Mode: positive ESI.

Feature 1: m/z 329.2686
67.055 (334, C5H7+), 69.070 (300, C5H9+), 81.070 (690, C6H9+), 83.086 (210, C6H11+), 93.070 (217, C7H9+), 95.085 (731, C7H11+), 97.101 (523, C7H13+), 107.086 (734, C8H11+), 109.101 (454, C8H13+), 119.086 (168, C9H11+), 121.101 (307), 123.117 (237, C9H15+), 125.096 (521, C8H13O+), 133.101 (277, C10H13+), 135.117 (288, C10H15+), 147.117 (209, C11H15+), 161.133 (223, C12H17+), 189.112 (530, C9H17O4+), 261.221 (310, C18H29O+ loss of CH8O3), 275.200 (591), 279.231 (999, C18H31O2+ loss of CH6O2), 280.235 (213)
C19H37O4+; most likely C19H36O4 as [M+H]+. No structure assigned. Confidence 0.72. Observed at 4.4 min.

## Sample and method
Sample origin: Mus musculus
MS platform: Q Exactive
Study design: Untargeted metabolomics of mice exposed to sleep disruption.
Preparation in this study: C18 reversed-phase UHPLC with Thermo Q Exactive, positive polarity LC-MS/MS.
Treatment: sleep disruption (group not specified)
Strain: C57BL/6N
Method: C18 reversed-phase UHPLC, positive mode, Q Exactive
Project: ONR MouseStudy
